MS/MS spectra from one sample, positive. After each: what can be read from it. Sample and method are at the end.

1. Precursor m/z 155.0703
++++ 50-100%: 81.0705 [C6H9+ (C2H2O3 lost)], 109.0652 [C7H9O+ (CH2O2 lost)]
+++ 20-50%: 137.0600 [C8H9O2+ (H2O lost)]
++ 5-20%: 67.0549 [C5H7+ (C3H4O3 lost)], 72.9379, 85.0654 [C5H9O+ (C3H2O2 lost)], 93.0705 [C7H9+ (CH2O3 lost)], 95.0496 [C6H7O+ (C2H4O2 lost)], 113.9640, 155.0701 [C8H11O3+ precursor]
+ 0-5%: 71.0498, 79.0548 [C6H7+ (C2H4O3 lost)], 90.9481, 91.0548, 97.0651, 107.0607, 108.0683, 109.1016, 119.0495, 127.0758 [C7H11O2+ (CO lost)], 131.9742, 137.0712, 149.9619
Assignment: The ion is C8H11O3+. Retention time: 2.6 min.

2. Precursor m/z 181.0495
++++ 50-100%: 91.0547 [C7H7+ (C2H2O4 lost)], 135.0441 [C8H7O2+ (CH2O2 lost)], 145.0285 [C9H5O2+ (2 H2O lost)]
+++ 20-50%: 79.0548 [C6H7+], 107.0494 [C7H7O+ (C2H2O3 lost)], 119.0493 [C8H7O+ (CH2O3 lost)], 163.0387 [C9H7O3+ (H2O lost)], 181.0495 [C9H9O4+ precursor]
++ 5-20%: 67.0547 [C5H7+], 81.0706 [C6H9+ (C3O4 lost)], 83.0497, 93.0705 [C7H9+ (C2O4 lost)], 95.0496 [C6H7O+ (C3H2O3 lost)], 97.0654 [C6H9O+ (C3O3 lost)], 107.0854, 109.0650 [C7H9O+ (C2O3 lost)], 117.0336 [C8H5O+ (CH2O2 + H2O lost)], 121.0646, 121.1009, 125.0600, 135.0805, 137.0598 [C8H9O2+ (CO2 lost)], 153.0543, 153.0683, 157.9480
+ 0-5%: 68.9978, 89.0391 [C7H5+ (C2H4O4 lost)], 163.0750
Assignment: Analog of Hydroxyphenyllactic acid (O=C(O)C(O)Cc1ccc(O)cc1); mass difference -2.0157, -H2. Ion C9H9O4+, neutral C9H8O4. The formula is firmer than the structure. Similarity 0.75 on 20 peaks. Retention time: 2.5 min.

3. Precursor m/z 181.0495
++++ 50-100%: 91.0547 [C7H7+ (C2H2O4 lost)], 135.0441 [C8H7O2+ (CH2O2 lost)], 145.0285 [C9H5O2+ (2 H2O lost)]
+++ 20-50%: 79.0548 [C6H7+], 81.0703 [C6H9+ (C3O4 lost)], 107.0495 [C7H7O+ (C2H2O3 lost)], 119.0496 [C8H7O+ (CH2O3 lost)], 163.0388 [C9H7O3+ (H2O lost)], 181.0475
++ 5-20%: 67.0547 [C5H7+], 83.0493 [C5H7O+ (C4H2O3 lost)], 93.0703 [C7H9+ (C2O4 lost)], 95.0496 [C6H7O+ (C3H2O3 lost)], 97.0651 [C6H9O+ (C3O3 lost)], 107.0858, 109.0649 [C7H9O+ (C2O3 lost)], 117.0334 [C8H5O+ (CH2O2 + H2O lost)], 121.0652, 121.1012, 122.0681, 125.0600 [C7H9O2+ (C2O2 lost)], 135.0806, 137.0599 [C8H9O2+ (CO2 lost)], 139.0387 [C7H7O3+ (C2H2O lost)], 153.0547 [C8H9O3+ (CO lost)], 157.9481
+ 0-5%: 89.0389 [C7H5+ (C2H4O4 lost)], 153.0686
Assignment: The ion is C9H9O4+. Retention time: 2.6 min.

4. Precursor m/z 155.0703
++++ 50-100%: 81.0705 [C6H9+ (C2H2O3 lost)], 109.0651 [C7H9O+ (CH2O2 lost)]
+++ 20-50%: 137.0598 [C8H9O2+ (H2O lost)]
++ 5-20%: 67.0549 [C5H7+ (C3H4O3 lost)], 72.9377, 79.0547 [C6H7+ (C2H4O3 lost)], 85.0654 [C5H9O+ (C3H2O2 lost)], 93.0704 [C7H9+ (CH2O3 lost)], 95.0497 [C6H7O+ (C2H4O2 lost)], 95.0860, 109.1016, 113.9640, 137.0712, 155.0702 [C8H11O3+ precursor]
+ 0-5%: 55.0551, 69.0344, 71.0499, 90.9483, 91.0549, 107.0607, 108.0688, 111.0811, 112.0754, 113.0604, 119.0494, 127.0756, 131.9740, 137.0956
Assignment: The ion is C8H11O3+. Retention time: 3.0 min.

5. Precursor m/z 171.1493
++++ 50-100%: 72.0450 [C3H6NO+ (C6H13N lost)], 89.0714 [C3H9N2O+ (C6H10 lost)], 171.1491 [C9H19N2O+ precursor]
+++ 20-50%: 83.0861 [C6H11+ (C3H8N2O lost)]
++ 5-20%: 55.0550 [C4H7+], 97.0650 [C6H9O+ (C3H10N2 lost)], 111.0446, 111.0807 [C7H11O+ (C2H8N2 lost)], 125.0599, 125.0964 [C8H13O+ (CH6N2 lost)], 128.0622, 143.0854, 148.9769, 153.0910, 156.0938
+ 0-5%: 55.0725, 67.0549, 69.0707, 83.0495 [C5H7O+ (C4H12N2 lost)], 97.0288, 99.0445, 107.0859, 124.9170, 153.0535
Assignment: C9H19N2O+; most likely C9H18N2O as [M+H]+. No structure assigned. Retention time: 2.7 min.
Candidates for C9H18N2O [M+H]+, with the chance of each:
  3-Cyclohexyl-1,1-dimethylurea, CN(C)C(=O)NC1CCCCC1, p=43%
  none of these, p=57%

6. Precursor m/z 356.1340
++++ 50-100%: 74.0971 [C4H12N+]
++ 5-20%: 57.0704 [C4H9+], 264.0865 [C13H14NO5+ (C3H8O3 lost)], 320.1130 [C16H18NO6+ (2 H2O lost)], 338.1223
+ 0-5%: 73.0473, 83.0497 [C5H7O+], 119.0852 [C9H11+], 126.0542, 161.0591, 161.0969, 189.0902, 206.0812, 233.0798, 234.1123, 246.1153, 250.1063, 252.1230 [C13H18NO4+], 274.1101, 278.1016, 286.0116, 292.1170, 293.1018, 296.1117, 302.1701, 338.1635, 339.1105, 356.1340 [C16H22NO8+ precursor]
Assignment: The ion is C16H22NO8+. Retention time: 2.7 min.

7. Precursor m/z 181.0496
++++ 50-100%: 91.0547 [C7H7+ (C2H2O4 lost)], 135.0441 [C8H7O2+ (CH2O2 lost)], 145.0283 [C9H5O2+ (2 H2O lost)]
+++ 20-50%: 79.0548 [C6H7+], 81.0704 [C6H9+ (C3O4 lost)], 107.0495 [C7H7O+ (C2H2O3 lost)], 119.0495 [C8H7O+ (CH2O3 lost)], 163.0392 [C9H7O3+ (H2O lost)], 181.0495 [C9H9O4+ precursor]
++ 5-20%: 67.0546 [C5H7+], 83.0494, 93.0703 [C7H9+ (C2O4 lost)], 95.0495 [C6H7O+ (C3H2O3 lost)], 97.0654 [C6H9O+ (C3O3 lost)], 107.0858, 109.0647 [C7H9O+ (C2O3 lost)], 117.0332 [C8H5O+ (CH2O2 + H2O lost)], 121.0648, 121.1011, 125.0597, 135.0804, 139.0391, 139.0755, 153.0543, 153.0683, 157.9481, 163.0747
+ 0-5%: 89.0388 [C7H5+ (C2H4O4 lost)]
Assignment: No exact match. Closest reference: Hydroxyphenyllactic acid, O=C(O)C(O)Cc1ccc(O)cc1 ([M+H]+ 183.0652), shifted by -2.0157 (-H2). Formula C9H8O4, [M+H]+. The link is tentative. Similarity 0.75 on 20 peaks. Retention time: 2.9 min.

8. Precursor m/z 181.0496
++++ 50-100%: 91.0547 [C7H7+ (C2H2O4 lost)], 135.0442 [C8H7O2+ (CH2O2 lost)], 145.0283 [C9H5O2+ (2 H2O lost)]
+++ 20-50%: 79.0548 [C6H7+], 81.0704 [C6H9+ (C3O4 lost)], 107.0494 [C7H7O+ (C2H2O3 lost)], 119.0492 [C8H7O+ (CH2O3 lost)], 163.0387 [C9H7O3+ (H2O lost)], 181.0492 [C9H9O4+ precursor]
++ 5-20%: 67.0547 [C5H7+], 93.0703 [C7H9+ (C2O4 lost)], 95.0495 [C6H7O+ (C3H2O3 lost)], 97.0653 [C6H9O+ (C3O3 lost)], 107.0858, 109.0648 [C7H9O+ (C2O3 lost)], 117.0337 [C8H5O+ (CH2O2 + H2O lost)], 121.0651, 121.1013, 125.0599 [C7H9O2+ (C2O2 lost)], 135.0805, 137.0596 [C8H9O2+ (CO2 lost)], 139.0386 [C7H7O3+ (C2H2O lost)], 139.0750, 153.0547 [C8H9O3+ (CO lost)], 157.9479, 163.0755
+ 0-5%: 137.1075, 153.0688
Assignment: The ion is C9H9O4+. Retention time: 2.8 min.

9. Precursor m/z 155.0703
++++ 50-100%: 81.0704 [C6H9+ (C2H2O3 lost)], 109.0651 [C7H9O+ (CH2O2 lost)]
+++ 20-50%: 137.0598 [C8H9O2+ (H2O lost)]
++ 5-20%: 67.0548 [C5H7+ (C3H4O3 lost)], 72.9376, 79.0549 [C6H7+ (C2H4O3 lost)], 85.0653 [C5H9O+ (C3H2O2 lost)], 93.0704 [C7H9+ (CH2O3 lost)], 95.0496 [C6H7O+ (C2H4O2 lost)], 113.9639, 131.9743, 137.0712, 155.0702 [C8H11O3+ precursor]
+ 0-5%: 53.0393, 55.0550, 90.9482, 91.0545, 95.0860, 107.0606, 108.0682, 109.1013, 111.0812, 119.0493, 127.0754 [C7H11O2+ (CO lost)]
Assignment: The ion is C8H11O3+. Retention time: 2.9 min.

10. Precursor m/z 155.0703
++++ 50-100%: 81.0704 [C6H9+ (C2H2O3 lost)], 109.0651 [C7H9O+ (CH2O2 lost)]
+++ 20-50%: 137.0600 [C8H9O2+ (H2O lost)]
++ 5-20%: 67.0549 [C5H7+ (C3H4O3 lost)], 72.9377, 79.0548 [C6H7+ (C2H4O3 lost)], 85.0653 [C5H9O+ (C3H2O2 lost)], 93.0704 [C7H9+ (CH2O3 lost)], 95.0496 [C6H7O+ (C2H4O2 lost)], 113.9638, 131.9741, 155.0700 [C8H11O3+ precursor]
+ 0-5%: 51.9407, 55.0550, 83.0859, 90.9480, 91.0547, 95.0857, 107.0604, 108.0685, 109.1017, 119.0497, 123.0441, 127.0753, 137.0711
Assignment: The ion is C8H11O3+. Retention time: 2.7 min.

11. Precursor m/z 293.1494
++++ 50-100%: 293.1491 [C15H21N2O4+ precursor]
+++ 20-50%: 159.0804 [C11H11O+], 159.1165 [C12H15+], 173.0968 [C12H13O+], 187.0749 [C12H11O2+], 201.0905, 202.1224 [C13H16NO+ (C2H5NO3 lost)], 204.1382 [C13H18NO+ (C2H3NO3 lost)], 247.0941, 248.1283 [C14H18NO3+ (CH3NO lost)], 275.1358
++ 5-20%: 119.0853 [C9H11+], 124.0755 [C7H10NO+], 129.0698 [C10H9+], 131.0852 [C10H11+], 133.1013 [C10H13+], 145.1007 [C11H13+], 161.0960 [C11H13O+], 176.1071 [C11H14NO+], 177.0905 [C11H13O2+], 191.1063 [C12H15O2+], 203.1059, 205.0861 [C12H13O3+ (C3H8N2O lost)], 229.0860 [C14H13O3+ (CH8N2O lost)], 247.1423, 258.1121, 275.0977, 276.1219
Assignment: The ion is C15H21N2O4+. Retention time: 3.1 min.
Candidates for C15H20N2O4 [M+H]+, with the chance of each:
  Bripiodionen, CC(C)C1OC(=C2C(=O)C(CC(N)=O)N=C2O)C=CC1C, p=16%
  Epiderstatin, CC1CC(C)C(O)=NC1=CC(=O)CC1CC(=O)N=C(O)C1, p=13%
  CC1CC(C)C(O)=C(C(=N)CC2CC(=O)NC(=O)C2)C1=O, p=4%
  none of these, p=67%

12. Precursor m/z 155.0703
++++ 50-100%: 81.0704 [C6H9+ (C2H2O3 lost)], 109.0651 [C7H9O+ (CH2O2 lost)]
+++ 20-50%: 137.0600 [C8H9O2+ (H2O lost)]
++ 5-20%: 67.0549 [C5H7+ (C3H4O3 lost)], 72.9377, 79.0548 [C6H7+ (C2H4O3 lost)], 85.0654 [C5H9O+ (C3H2O2 lost)], 93.0704 [C7H9+ (CH2O3 lost)], 95.0496 [C6H7O+ (C2H4O2 lost)], 113.9640, 155.0702 [C8H11O3+ precursor]
+ 0-5%: 55.0549, 83.0496, 83.0861, 90.9482, 91.0546, 107.0606, 108.0687, 109.1017, 111.0443, 113.0599, 119.0495, 123.0446, 127.0758 [C7H11O2+ (CO lost)], 131.9743, 137.0710
Assignment: The ion is C8H11O3+. Possibly formed in the source. Retention time: 2.8 min.

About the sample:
Source given for the study: environmental samples
Mass spectrometer: Q Exactive
This injection: method: LC-MS/MS positive mode, Q Exactive; material: seawater dissolved organic matter (PPL extract); setting: CTD cast seawater
Project: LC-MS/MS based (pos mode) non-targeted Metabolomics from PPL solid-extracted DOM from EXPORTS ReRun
